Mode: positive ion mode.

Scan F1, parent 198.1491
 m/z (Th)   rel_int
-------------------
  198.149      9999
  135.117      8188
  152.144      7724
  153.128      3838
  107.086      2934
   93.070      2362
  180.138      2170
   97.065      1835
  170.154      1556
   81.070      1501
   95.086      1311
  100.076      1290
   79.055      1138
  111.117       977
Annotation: Ion formula C11H20NO2+; adduct and structure open. Confidence 1.00. Retention 170 s.
Fragment ions: 79.055 C6H7+ (C5H13NO2 lost) | 81.070 C6H9+ (C5H11NO2 lost) | 93.070 C7H9+ (C4H11NO2 lost) | 95.086 C7H11+ (C4H9NO2 lost) | 97.065 C6H9O+ (C5H11NO lost) | 100.076 C5H10NO+ (C6H10O lost) | 107.086 C8H11+ (C3H9NO2 lost) | 111.117 C8H15+ (C3H5NO2 lost) | 135.117 C10H15+ (CH5NO2 lost) | 152.144 C10H18N+ (CH2O2 lost) | 153.128 C10H17O+ (CH3NO lost) | 170.154 C10H20NO+ (CO lost) | 180.138 C11H18NO+ (H2O lost) | 198.149 C11H20NO2+ precursor

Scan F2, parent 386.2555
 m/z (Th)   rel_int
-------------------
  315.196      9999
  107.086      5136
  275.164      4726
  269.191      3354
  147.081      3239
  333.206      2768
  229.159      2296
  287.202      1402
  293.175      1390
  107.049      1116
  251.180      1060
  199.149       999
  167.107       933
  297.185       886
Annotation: Ion C20H36NO6+, likely [M+NH4]+ of C20H32O6; structure open. Confidence 0.97. Retention 170 s.
Fragment ions: 107.049 C7H7O+ | 107.086 C8H11+ | 147.081 C10H11O+ | 167.107 C10H15O2+ | 199.149 C15H19+ (C5H17NO6 lost) | 251.180 C19H23+ (CH13NO6 lost) | 269.191 C19H25O+ (CH11NO5 lost) | 275.164 C17H23O3+ (C3H13NO3 lost) | 287.202 C19H27O2+ (CH9NO4 lost) | 293.175 C17H25O4+ (C3H11NO2 lost) | 297.185 C20H25O2+ (H11NO4 lost) | 315.196 C20H27O3+ (H9NO3 lost) | 333.206 C20H29O4+ (2 H2O + NH3 lost)

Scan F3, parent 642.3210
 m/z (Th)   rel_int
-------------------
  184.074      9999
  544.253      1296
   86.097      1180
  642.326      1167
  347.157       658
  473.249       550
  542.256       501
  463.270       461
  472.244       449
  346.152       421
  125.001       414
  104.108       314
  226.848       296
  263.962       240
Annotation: Unassigned. Retention 170 s.

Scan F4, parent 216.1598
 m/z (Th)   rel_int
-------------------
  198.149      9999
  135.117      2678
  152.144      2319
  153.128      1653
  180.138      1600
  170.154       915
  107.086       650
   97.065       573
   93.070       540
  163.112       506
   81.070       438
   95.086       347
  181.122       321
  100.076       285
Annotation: Ion C11H22NO3+, likely [M+H]+ of C11H21NO3; structure open. Confidence 1.00. Retention 171 s.
Fragment ions: 81.070 C6H9+ (C5H13NO3 lost) | 93.070 C7H9+ (C4H13NO3 lost) | 97.065 C6H9O+ (C5H13NO2 lost) | 107.086 C8H11+ (C3H11NO3 lost) | 135.117 C10H15+ (CH7NO3 lost) | 152.144 C10H18N+ (CH2O2 + H2O lost) | 153.128 C10H17O+ (CH5NO2 lost) | 163.112 C11H15O+ (2 H2O + NH3 lost) | 170.154 C10H20NO+ (CH2O2 lost) | 180.138 C11H18NO+ (2 H2O lost) | 198.149 C11H20NO2+ (H2O lost)
Candidates for C11H21NO3 [M+H]+, with the chance of each: 11-amino-11-oxoundecanoic acid, NC(=O)CCCCCCCCCC(=O)O (in silico), p=19% | 11-amino-2-oxoundecanoic acid, NCCCCCCCCCC(=O)C(=O)O, p=3% | not listed, p=78%

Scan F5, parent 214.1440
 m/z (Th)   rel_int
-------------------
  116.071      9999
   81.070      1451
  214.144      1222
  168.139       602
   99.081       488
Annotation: Ion C11H20NO3+, likely [M+H]+ of C11H19NO3; structure open. Class: Carboxylic acids and derivatives. Confidence 1.00. Retention 172 s.
Fragment ions: 81.070 C6H9+ (C5H11NO3 lost) | 99.081 C6H11O+ (C5H9NO2 lost) | 116.071 C5H10NO2+ (C6H10O lost) | 168.139 C10H18NO+ (CH2O2 lost) | 214.144 C11H20NO3+ precursor
Candidates for C11H19NO3 [M+H]+, with the chance of each: 1-(4-methylpentanoyl)pyrrolidine-2-carboxylic acid, CC(C)CCC(=O)N1CCCC1C(=O)O (in silico), p=10% | 1-hexanoylpyrrolidine-2-carboxylic acid, CCCCCC(=O)N1CCCC1C(=O)O, p=4% | not listed, p=86%

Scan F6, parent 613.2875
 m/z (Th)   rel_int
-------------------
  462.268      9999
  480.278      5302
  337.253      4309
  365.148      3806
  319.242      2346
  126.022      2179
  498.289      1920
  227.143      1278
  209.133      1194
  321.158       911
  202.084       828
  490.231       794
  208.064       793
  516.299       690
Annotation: Unknown. Retention 173 s.

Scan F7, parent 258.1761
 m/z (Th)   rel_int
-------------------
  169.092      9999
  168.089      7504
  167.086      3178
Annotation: Unknown. Retention 177 s.

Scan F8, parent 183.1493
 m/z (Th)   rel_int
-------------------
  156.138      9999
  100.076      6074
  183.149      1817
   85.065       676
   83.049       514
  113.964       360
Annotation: Ion formula C10H19N2O+; adduct and structure open. Confidence 0.99. Retention 179 s.
Fragment ions: 83.049 C5H7O+ (C5H12N2 lost) | 85.065 C5H9O+ (C5H10N2 lost) | 100.076 C5H10NO+ (C5H9N lost) | 156.138 C9H18NO+ (HCN lost) | 183.149 C10H19N2O+ precursor

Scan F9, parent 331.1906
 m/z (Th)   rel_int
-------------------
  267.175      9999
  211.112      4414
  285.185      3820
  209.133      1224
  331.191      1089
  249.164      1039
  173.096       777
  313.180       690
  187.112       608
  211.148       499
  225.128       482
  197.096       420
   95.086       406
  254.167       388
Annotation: Ion formula C20H27O4+; adduct and structure open. Confidence 1.00. Retention 180 s.
Fragment ions: 95.086 C7H11+ | 173.096 C12H13O+ (C8H14O3 lost) | 187.112 C13H15O+ (C7H12O3 lost) | 197.096 C14H13O+ (C6H14O3 lost) | 209.133 C16H17+ (C4H10O4 lost) | 211.112 C15H15O+ (C5H12O3 lost) | 211.148 C16H19+ (C4H8O4 lost) | 225.128 C16H17O+ (C4H10O3 lost) | 249.164 C19H21+ (CH6O4 lost) | 267.175 C19H23O+ (CH2O2 + H2O lost) | 285.185 C19H25O2+ (CH2O2 lost) | 313.180 C20H25O3+ (H2O lost) | 331.191 C20H27O4+ precursor

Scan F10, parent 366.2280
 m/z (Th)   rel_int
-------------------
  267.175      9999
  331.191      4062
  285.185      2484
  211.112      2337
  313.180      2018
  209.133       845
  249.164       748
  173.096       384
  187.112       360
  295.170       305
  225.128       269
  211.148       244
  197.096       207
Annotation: Ion C20H32NO5+, likely [M+NH4]+ of C20H28O5; structure open. Class: Prenol lipids. Confidence 0.98. Retention 180 s.
Fragment ions: 249.164 C19H21+ (CH11NO5 lost) | 267.175 C19H23O+ (CH9NO4 lost) | 285.185 C19H25O2+ (CH7NO3 lost) | 313.180 C20H25O3+ (2 H2O + NH3 lost) | 331.191 C20H27O4+ (H2O + NH3 lost)

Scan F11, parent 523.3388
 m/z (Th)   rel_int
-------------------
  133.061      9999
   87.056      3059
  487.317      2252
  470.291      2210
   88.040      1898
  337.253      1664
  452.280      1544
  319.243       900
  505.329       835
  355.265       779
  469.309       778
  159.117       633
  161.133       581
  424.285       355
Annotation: Ion C28H47N2O7+, likely [M+H]+ of C28H46N2O7; structure open. Confidence 0.98. Retention 181 s.
Fragment ions: 87.056 C3H7N2O+ | 88.040 C3H6NO2+ | 133.061 C4H9N2O3+ | 159.117 C12H15+ | 161.133 C12H17+ | 355.265 C24H35O2+ (C4H12N2O5 lost) | 452.280 C28H38NO4+ (H9NO3 lost) | 469.309 C28H41N2O4+ (3 H2O lost) | 470.291 C28H40NO5+ (2 H2O + NH3 lost) | 487.317 C28H43N2O5+ (2 H2O lost) | 505.329 C28H45N2O6+ (H2O lost)

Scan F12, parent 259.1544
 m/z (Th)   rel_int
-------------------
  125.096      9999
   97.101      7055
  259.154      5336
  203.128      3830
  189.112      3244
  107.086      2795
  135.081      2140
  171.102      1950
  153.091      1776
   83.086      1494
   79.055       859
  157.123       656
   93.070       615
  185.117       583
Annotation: Level 3: related to the [M+H]+ ion of Diethyl 2-methyl-3-oxosuccinate, CCOC(=O)C(=O)C(C)C(=O)OCC, with +C4H8 (+56.0626 Da). Likely C13H22O5, observed as [M+H]+. Treat the relationship as a lead only. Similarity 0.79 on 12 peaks. Retention 185 s.
Fragment ions: 79.055 C6H7+ (C7H16O5 lost) | 83.086 C6H11+ (C7H12O5 lost) | 93.070 C7H9+ (C6H14O5 lost) | 97.101 C7H13+ (C6H10O5 lost) | 107.086 C8H11+ (C5H12O5 lost) | 125.096 C8H13O+ (C5H10O4 lost) | 135.081 C9H11O+ (C4H12O4 lost) | 153.091 C9H13O2+ (C4H10O3 lost) | 157.123 C9H17O2+ (C4H6O3 lost) | 185.117 C10H17O3+ (C3H6O2 lost) | 203.128 C10H19O4+ (C3H4O lost) | 259.154 C13H23O5+ precursor

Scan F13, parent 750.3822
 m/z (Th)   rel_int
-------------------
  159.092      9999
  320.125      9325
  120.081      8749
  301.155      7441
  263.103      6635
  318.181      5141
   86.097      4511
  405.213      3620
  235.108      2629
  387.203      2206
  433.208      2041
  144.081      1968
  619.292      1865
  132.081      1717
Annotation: Ion C38H52N7O9+, likely [M+H]+ of C38H51N7O9; structure open. Confidence 0.95. Retention 185 s.
Fragment ions: 86.097 C5H12N+ | 120.081 C8H10N+ | 132.081 C9H10N+ | 144.081 C10H10N+ | 159.092 C10H11N2+ | 235.108 C12H15N2O3+ | 263.103 C13H15N2O4+ | 301.155 C17H21N2O3+ | 318.181 C17H24N3O3+

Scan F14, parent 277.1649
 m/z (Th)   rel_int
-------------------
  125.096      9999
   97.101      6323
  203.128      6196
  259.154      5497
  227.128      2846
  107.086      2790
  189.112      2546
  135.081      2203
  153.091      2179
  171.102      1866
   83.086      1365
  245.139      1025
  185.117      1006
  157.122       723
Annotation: Ion C13H25O6+, likely [M+H]+ of C13H24O6; structure open. Confidence 0.98. Retention 186 s.
Fragment ions: 83.086 C6H11+ (C7H14O6 lost) | 97.101 C7H13+ (C6H12O6 lost) | 107.086 C8H11+ (C5H14O6 lost) | 125.096 C8H13O+ (C5H12O5 lost) | 135.081 C9H11O+ (C4H14O5 lost) | 157.122 C9H17O2+ (C4H8O4 lost) | 171.102 C9H15O3+ (C4H10O3 lost) | 185.117 C10H17O3+ (C3H8O3 lost) | 189.112 C9H17O4+ (C4H8O2 lost) | 203.128 C10H19O4+ (C3H6O2 lost) | 227.128 C12H19O4+ (CH6O2 lost) | 245.139 C12H21O5+ (CH4O lost) | 259.154 C13H23O5+ (H2O lost)
Candidates for C13H24O6 [M+H]+, with the chance of each: 9-O-(2,3-dihydroxypropyl) 1-O-methyl nonanedioate, COC(=O)CCCCCCCC(=O)OCC(O)CO (in silico), p=14% | not listed, p=86%

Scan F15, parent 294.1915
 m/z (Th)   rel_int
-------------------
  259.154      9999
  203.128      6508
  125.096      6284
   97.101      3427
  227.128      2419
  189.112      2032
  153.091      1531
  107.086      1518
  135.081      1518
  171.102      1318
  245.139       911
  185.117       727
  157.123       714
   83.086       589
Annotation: Ion C13H28NO6+, likely [M+NH4]+ of C13H24O6; structure open. Confidence 0.98. Retention 186 s.
Fragment ions: 83.086 C6H11+ | 97.101 C7H13+ (C6H15NO6 lost) | 107.086 C8H11+ (C5H17NO6 lost) | 125.096 C8H13O+ (C5H15NO5 lost) | 135.081 C9H11O+ (C4H17NO5 lost) | 153.091 C9H13O2+ (C4H15NO4 lost) | 157.123 C9H17O2+ (C4H11NO4 lost) | 185.117 C10H17O3+ (C3H11NO3 lost) | 189.112 C9H17O4+ (C4H11NO2 lost) | 203.128 C10H19O4+ (C3H9NO2 lost) | 227.128 C12H19O4+ (CH9NO2 lost) | 245.139 C12H21O5+ (CH7NO lost) | 259.154 C13H23O5+ (H2O + NH3 lost)
Candidates for C13H24O6 [M+NH4]+, with the chance of each: 9-O-(2,3-dihydroxypropyl) 1-O-methyl nonanedioate, COC(=O)CCCCCCCC(=O)OCC(O)CO (in silico), p=9% | COC(=O)CCCCCCCC(=O)OC(CO)CO (in silico), p=3% | not listed, p=88%

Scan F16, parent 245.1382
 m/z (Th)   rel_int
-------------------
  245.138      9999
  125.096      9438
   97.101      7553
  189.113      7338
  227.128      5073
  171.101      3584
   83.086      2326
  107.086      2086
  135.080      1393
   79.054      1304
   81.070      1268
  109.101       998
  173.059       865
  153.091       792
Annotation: Ion formula C12H21O5+; adduct and structure open. Confidence 1.00. Retention 186 s.
Fragment ions: 79.054 C6H7+ (C6H14O5 lost) | 81.070 C6H9+ (C6H12O5 lost) | 83.086 C6H11+ (C6H10O5 lost) | 97.101 C7H13+ (C5H8O5 lost) | 107.086 C8H11+ (C4H10O5 lost) | 109.101 C8H13+ (C4H8O5 lost) | 125.096 C8H13O+ (C4H8O4 lost) | 135.080 C9H11O+ (C3H10O4 lost) | 153.091 C9H13O2+ (C3H8O3 lost) | 171.101 C9H15O3+ (C3H6O2 lost) | 189.113 C9H17O4+ (C3H4O lost) | 227.128 C12H19O4+ (H2O lost) | 245.138 C12H21O5+ precursor

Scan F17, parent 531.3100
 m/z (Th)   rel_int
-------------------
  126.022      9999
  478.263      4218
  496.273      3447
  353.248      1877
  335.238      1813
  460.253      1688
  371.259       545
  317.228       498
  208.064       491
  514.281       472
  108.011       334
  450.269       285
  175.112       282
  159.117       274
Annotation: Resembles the [M+NH4]+ spectrum of a known compound (CC(CCC(=O)O)C1CCC2C3C(O)CC4CC(NCCS(=O)(=O)O)CCC4(C)C3CCC12C, m/z 517.3306); the precursor differs by +O -H2. Likely C26H43NO7S, observed as [M+NH4]+. The formula is firmer than the structure. Retention 187 s.
Fragment ions: 108.011 C2H6NO2S+ | 126.022 C2H8NO3S+ | 159.117 C12H15+ | 175.112 C12H15O+ | 371.259 C24H35O3+ (C2H12N2O4S lost) | 460.253 C26H38NO4S+ (H9NO3 lost) | 478.263 C26H40NO5S+ (2 H2O + NH3 lost) | 496.273 C26H42NO6S+ (H2O + NH3 lost)

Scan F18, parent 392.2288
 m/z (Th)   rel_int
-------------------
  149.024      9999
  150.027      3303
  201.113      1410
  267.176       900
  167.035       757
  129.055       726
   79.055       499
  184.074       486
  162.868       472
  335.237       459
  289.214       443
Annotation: Unknown. Retention 190 s.

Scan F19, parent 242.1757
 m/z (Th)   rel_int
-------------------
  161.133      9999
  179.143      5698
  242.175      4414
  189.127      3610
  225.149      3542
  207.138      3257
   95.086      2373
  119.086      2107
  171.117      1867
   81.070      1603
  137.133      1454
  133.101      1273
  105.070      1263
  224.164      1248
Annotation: Ion formula C13H24NO3+; adduct and structure open. Confidence 0.99. Retention 191 s.
Fragment ions: 81.070 C6H9+ (C7H15NO3 lost) | 95.086 C7H11+ (C6H13NO3 lost) | 105.070 C8H9+ (C5H15NO3 lost) | 119.086 C9H11+ (C4H13NO3 lost) | 133.101 C10H13+ (C3H11NO3 lost) | 137.133 C10H17+ (C3H7NO3 lost) | 161.133 C12H17+ (CH7NO3 lost) | 171.117 C13H15+ (H9NO3 lost) | 179.143 C12H19O+ (CH5NO2 lost) | 189.127 C13H17O+ (2 H2O + NH3 lost) | 207.138 C13H19O2+ (H2O + NH3 lost) | 224.164 C13H22NO2+ (H2O lost) | 225.149 C13H21O3+ (NH3 lost) | 242.175 C13H24NO3+ precursor

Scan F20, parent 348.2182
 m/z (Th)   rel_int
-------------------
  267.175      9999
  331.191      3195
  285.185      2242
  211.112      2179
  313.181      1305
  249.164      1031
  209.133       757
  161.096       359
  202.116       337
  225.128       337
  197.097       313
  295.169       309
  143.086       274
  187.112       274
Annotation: Ion C20H30NO4+, likely [M+NH4]+ of C20H26O4; structure open. Confidence 0.99. Retention 191 s.
Fragment ions: 249.164 C19H21+ (CH9NO4 lost) | 267.175 C19H23O+ (CH7NO3 lost) | 285.185 C19H25O2+ (CH5NO2 lost) | 313.181 C20H25O3+ (H2O + NH3 lost) | 331.191 C20H27O4+ (NH3 lost)
Candidates for C20H26O4 [M+NH4]+, with the chance of each: C=C(CO)c1ccc2c(c1)C(O)CC1C(C)(C(=O)O)CCCC21C, p=7% | 15-Hydroxy-7-oxodehydroabietic acid, CC(C)(O)c1ccc2c(c1)C(=O)CC1C(C)(C(=O)O)CCCC21C, p=3% | not listed, p=90%

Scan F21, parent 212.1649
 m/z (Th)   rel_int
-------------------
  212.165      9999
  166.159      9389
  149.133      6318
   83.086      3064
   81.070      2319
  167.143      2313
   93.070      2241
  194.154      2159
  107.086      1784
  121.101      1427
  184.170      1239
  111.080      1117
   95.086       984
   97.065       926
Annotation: Ion formula C12H22NO2+; adduct and structure open. Confidence 1.00. Retention 194 s.
Fragment ions: 81.070 C6H9+ (C6H13NO2 lost) | 83.086 C6H11+ (C6H11NO2 lost) | 93.070 C7H9+ (C5H13NO2 lost) | 95.086 C7H11+ (C5H11NO2 lost) | 97.065 C6H9O+ (C6H13NO lost) | 107.086 C8H11+ (C4H11NO2 lost) | 111.080 C7H11O+ (C5H11NO lost) | 121.101 C9H13+ (C3H9NO2 lost) | 149.133 C11H17+ (CH5NO2 lost) | 166.159 C11H20N+ (CH2O2 lost) | 167.143 C11H19O+ (CH3NO lost) | 184.170 C11H22NO+ (CO lost) | 194.154 C12H20NO+ (H2O lost) | 212.165 C12H22NO2+ precursor

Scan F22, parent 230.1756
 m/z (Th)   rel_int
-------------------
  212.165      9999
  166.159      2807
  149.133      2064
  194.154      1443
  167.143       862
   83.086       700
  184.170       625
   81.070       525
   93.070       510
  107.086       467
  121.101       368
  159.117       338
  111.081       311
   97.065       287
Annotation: Ion C12H24NO3+, likely [M+H]+ of C12H23NO3; structure open. Confidence 0.98. Retention 194 s.
Fragment ions: 81.070 C6H9+ (C6H15NO3 lost) | 83.086 C6H11+ (C6H13NO3 lost) | 93.070 C7H9+ (C5H15NO3 lost) | 107.086 C8H11+ (C4H13NO3 lost) | 149.133 C11H17+ (CH7NO3 lost) | 166.159 C11H20N+ (CH2O2 + H2O lost) | 167.143 C11H19O+ (CH5NO2 lost) | 184.170 C11H22NO+ (CH2O2 lost) | 194.154 C12H20NO+ (2 H2O lost) | 212.165 C12H22NO2+ (H2O lost)
Candidates for C12H23NO3 [M+H]+, with the chance of each: 12-amino-12-oxododecanoic acid, NC(=O)CCCCCCCCCCC(=O)O (in silico), p=21% | not listed, p=79%

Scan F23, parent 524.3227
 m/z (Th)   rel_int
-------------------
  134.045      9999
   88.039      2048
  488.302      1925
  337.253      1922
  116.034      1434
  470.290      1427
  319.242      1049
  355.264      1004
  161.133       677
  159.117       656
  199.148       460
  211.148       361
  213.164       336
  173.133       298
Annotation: Ion C28H46NO8+, likely [M+H]+ of C28H45NO8; structure open. Confidence 0.99. Retention 194 s.
Fragment ions: 88.039 C3H6NO2+ | 116.034 C4H6NO3+ | 134.045 C4H8NO4+ | 159.117 C12H15+ | 161.133 C12H17+ | 199.148 C15H19+ | 355.264 C24H35O2+ (C4H11NO6 lost) | 470.290 C28H40NO5+ (3 H2O lost) | 488.302 C28H42NO6+ (2 H2O lost)

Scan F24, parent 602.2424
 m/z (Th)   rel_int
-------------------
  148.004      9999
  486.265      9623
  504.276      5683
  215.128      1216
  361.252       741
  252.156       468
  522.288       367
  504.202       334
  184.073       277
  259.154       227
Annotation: Level 3: C26H45NO9S2 | [M+Na]+ | C1CC2(C)C(CCC3C2CC(O)C2(C)C(C(C)CCC(=O)NCCS(=O)(=O)O)CCC32)CC1OS(=O)(=O)O or isomer Could also be CC(CCC(=O)NCCS(=O)(=O)O)C1CCC2C3C(O)CC4CC(OS(=O)(=O)O)CCC4(C)C3CCC12C. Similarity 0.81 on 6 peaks. Retention 195 s.
Fragment ions: 486.265 C25H42O7S+• | 504.276 C26H43NNaO5S+ (H2O4S lost)

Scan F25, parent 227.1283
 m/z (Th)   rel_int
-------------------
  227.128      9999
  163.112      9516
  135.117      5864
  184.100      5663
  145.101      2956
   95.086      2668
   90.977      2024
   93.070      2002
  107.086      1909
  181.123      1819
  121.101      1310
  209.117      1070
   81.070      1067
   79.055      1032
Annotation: Ion formula C12H19O4+; adduct and structure open. Confidence 1.00. Retention 195 s.
Fragment ions: 79.055 C6H7+ (C6H12O4 lost) | 81.070 C6H9+ (C6H10O4 lost) | 93.070 C7H9+ (C5H10O4 lost) | 95.086 C7H11+ (C5H8O4 lost) | 107.086 C8H11+ (C4H8O4 lost) | 121.101 C9H13+ (C3H6O4 lost) | 135.117 C10H15+ (C2H4O4 lost) | 145.101 C11H13+ (CH6O4 lost) | 163.112 C11H15O+ (CH2O2 + H2O lost) | 181.123 C11H17O2+ (CH2O2 lost) | 209.117 C12H17O3+ (H2O lost) | 227.128 C12H19O4+ precursor

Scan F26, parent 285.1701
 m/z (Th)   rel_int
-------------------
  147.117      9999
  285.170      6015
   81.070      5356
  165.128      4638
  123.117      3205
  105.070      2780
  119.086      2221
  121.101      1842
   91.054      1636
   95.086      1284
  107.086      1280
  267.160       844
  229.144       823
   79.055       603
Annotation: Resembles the [M+H]+ spectrum of FA 12:2;O2 (m/z 229.1434); the precursor differs by +C3H4O. Formula C15H24O5, [M+H]+. The scaffold is a hypothesis. Retention 196 s.
Fragment ions: 79.055 C6H7+ | 81.070 C6H9+ | 91.054 C7H7+ (C8H18O5 lost) | 95.086 C7H11+ (C8H14O5 lost) | 105.070 C8H9+ (C7H16O5 lost) | 107.086 C8H11+ (C7H14O5 lost) | 119.086 C9H11+ (C6H14O5 lost) | 121.101 C9H13+ (C6H12O5 lost) | 123.117 C9H15+ (C6H10O5 lost) | 147.117 C11H15+ (C4H10O5 lost) | 165.128 C11H17O+ (C4H8O4 lost) | 229.144 C12H21O4+ (C3H4O lost) | 285.170 C15H25O5+ precursor

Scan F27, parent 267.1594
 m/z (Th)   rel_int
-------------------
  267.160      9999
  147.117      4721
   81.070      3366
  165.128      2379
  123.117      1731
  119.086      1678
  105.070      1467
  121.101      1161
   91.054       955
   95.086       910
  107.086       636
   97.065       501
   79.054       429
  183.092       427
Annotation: Ion formula C15H23O4+; adduct and structure open. Confidence 1.00. Retention 197 s.
Fragment ions: 79.054 C6H7+ (C9H16O4 lost) | 81.070 C6H9+ (C9H14O4 lost) | 91.054 C7H7+ (C8H16O4 lost) | 95.086 C7H11+ (C8H12O4 lost) | 97.065 C6H9O+ (C9H14O3 lost) | 105.070 C8H9+ (C7H14O4 lost) | 107.086 C8H11+ (C7H12O4 lost) | 119.086 C9H11+ (C6H12O4 lost) | 121.101 C9H13+ (C6H10O4 lost) | 123.117 C9H15+ (C6H8O4 lost) | 147.117 C11H15+ (C4H8O4 lost) | 165.128 C11H17O+ (C4H6O3 lost) | 267.160 C15H23O4+ precursor

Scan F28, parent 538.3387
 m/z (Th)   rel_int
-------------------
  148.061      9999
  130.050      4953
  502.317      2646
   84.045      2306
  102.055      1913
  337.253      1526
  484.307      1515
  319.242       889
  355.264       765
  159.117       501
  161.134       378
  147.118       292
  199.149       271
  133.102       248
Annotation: Ion C29H48NO8+, likely [M+H]+ of C29H47NO8; structure open. Confidence 0.96. Retention 197 s.
Fragment ions: 84.045 C4H6NO+ | 102.055 C4H8NO2+ | 130.050 C5H8NO3+ | 148.061 C5H10NO4+ | 159.117 C12H15+ | 355.264 C24H35O2+ (C5H13NO6 lost) | 484.307 C29H42NO5+ (3 H2O lost) | 502.317 C29H44NO6+ (2 H2O lost)

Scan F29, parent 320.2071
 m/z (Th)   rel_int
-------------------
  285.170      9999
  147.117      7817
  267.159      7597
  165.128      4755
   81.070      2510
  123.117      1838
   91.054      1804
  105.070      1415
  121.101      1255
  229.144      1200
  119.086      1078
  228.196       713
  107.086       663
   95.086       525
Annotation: Ion C15H30NO6+, likely [M+NH4]+ of C15H26O6; structure open. Confidence 0.98. Retention 197 s.
Fragment ions: 81.070 C6H9+ | 91.054 C7H7+ | 95.086 C7H11+ | 105.070 C8H9+ | 107.086 C8H11+ | 119.086 C9H11+ | 121.101 C9H13+ (C6H17NO6 lost) | 123.117 C9H15+ (C6H15NO6 lost) | 147.117 C11H15+ (C4H15NO6 lost) | 165.128 C11H17O+ (C4H13NO5 lost) | 228.196 C13H26NO2+ (C2H4O4 lost) | 229.144 C12H21O4+ (C3H9NO2 lost) | 267.159 C15H23O4+ (2 H2O + NH3 lost) | 285.170 C15H25O5+ (H2O + NH3 lost)

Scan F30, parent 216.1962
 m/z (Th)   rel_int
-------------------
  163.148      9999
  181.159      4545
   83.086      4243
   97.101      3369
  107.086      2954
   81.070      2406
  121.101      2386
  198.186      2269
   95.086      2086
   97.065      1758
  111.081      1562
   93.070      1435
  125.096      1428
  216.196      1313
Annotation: Ion formula C12H26NO2+; adduct and structure open. Confidence 1.00. Retention 199 s.
Fragment ions: 81.070 C6H9+ (C6H17NO2 lost) | 83.086 C6H11+ (C6H15NO2 lost) | 93.070 C7H9+ (C5H17NO2 lost) | 95.086 C7H11+ (C5H15NO2 lost) | 97.065 C6H9O+ (C6H17NO lost) | 97.101 C7H13+ (C5H13NO2 lost) | 107.086 C8H11+ (C4H15NO2 lost) | 111.081 C7H11O+ (C5H15NO lost) | 121.101 C9H13+ (C3H13NO2 lost) | 163.148 C12H19+ (2 H2O + NH3 lost) | 181.159 C12H21O+ (H2O + NH3 lost) | 198.186 C12H24NO+ (H2O lost) | 216.196 C12H26NO2+ precursor

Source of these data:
Organism: Mus musculus
MS platform: Q Exactive
Study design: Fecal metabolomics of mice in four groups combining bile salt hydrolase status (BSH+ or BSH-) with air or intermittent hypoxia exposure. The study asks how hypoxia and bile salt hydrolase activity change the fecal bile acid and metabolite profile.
Material: feces
Dataset: IHCair BSH mouse fecal QE
MassIVE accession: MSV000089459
